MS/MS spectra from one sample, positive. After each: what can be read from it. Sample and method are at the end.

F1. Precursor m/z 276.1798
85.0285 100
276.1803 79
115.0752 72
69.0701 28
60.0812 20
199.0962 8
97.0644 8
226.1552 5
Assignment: acylcarnitine; CAR 6:0;O; C13H25NO5; [M+H]+. RT = 28 s.
Peak formulas, by exact mass: 276.1803 C13H26NO5+ precursor | 199.0962 C10H15O4+ (C3H11NO lost) | 115.0752 C6H11O2+ | 97.0644 C6H9O+ | 85.0285 C4H5O2+ | 69.0701 C5H9+ | 60.0812 C3H10N+

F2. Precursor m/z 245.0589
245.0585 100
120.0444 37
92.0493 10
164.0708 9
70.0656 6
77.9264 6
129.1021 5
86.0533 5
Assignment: Likely formula C9H12N2O4S ([M+H]+, ion C9H13N2O4S+). RT = 31 s.
Structure candidates for C9H12N2O4S [M+H]+, most likely first: 0.15 O=C(Cc1cccnc1)NCCS(=O)(=O)O (in silico) | 0.05 2-[(4-aminobenzoyl)amino]ethanesulfonic acid, Nc1ccc(C(=O)NCCS(=O)(=O)O)cc1 | 0.03 Cc1ccc(C(=O)NCCS(=O)(=O)O)cn1 (in silico) | 0.77 not listed
Peak formulas, by exact mass: 245.0585 C9H13N2O4S+ precursor | 164.0708 C9H10NO2+ (H3NO2S lost) | 129.1021 C6H13N2O+ | 120.0444 C7H6NO+ | 92.0493 C6H6N+ | 70.0656 C4H8N+

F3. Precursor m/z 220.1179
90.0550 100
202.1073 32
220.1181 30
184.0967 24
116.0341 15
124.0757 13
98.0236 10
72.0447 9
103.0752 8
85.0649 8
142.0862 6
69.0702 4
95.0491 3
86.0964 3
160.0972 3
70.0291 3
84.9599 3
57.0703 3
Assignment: Neutral formula C9H17NO5 ([M+H]+); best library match pantothenic acid, SMILES CC(C)(CO)C(O)C(=O)NCCC(=O)O. Stereochemistry is not determined. Class: Organooxygen compounds. RT = 32 s.
Peak formulas, by exact mass: 220.1181 C9H18NO5+ precursor | 202.1073 C9H16NO4+ (H2O lost) | 184.0967 C9H14NO3+ (2 H2O lost) | 160.0972 C7H14NO3+ (*CNC(=O)C(O)C(C)(C)CO) | 142.0862 C7H12NO2+ (C2H6O3 lost) | 124.0757 C7H10NO+ (C2H8O4 lost) | 116.0341 C4H6NO3+ (*C(=O)NCCC(=O)O) | 103.0752 C5H11O2+ (*C(O)C(C)(C)CO) | 98.0236 C4H4NO2+ | 95.0491 C6H7O+ | 90.0550 C3H8NO2+ | 86.0964 C5H12N+ | 85.0649 C5H9O+ | 72.0447 C3H6NO+ | 70.0291 C3H4NO+ | 69.0702 C5H9+ | 57.0703 C4H9+

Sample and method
Organism or sample type: Mus musculus
Mass spectrometer: Q Exactive
Preparation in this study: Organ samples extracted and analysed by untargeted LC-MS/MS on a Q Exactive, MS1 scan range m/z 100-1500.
Material: lung
Sex: female
Project: ABX 3D Mouse Plates 22-28
Repository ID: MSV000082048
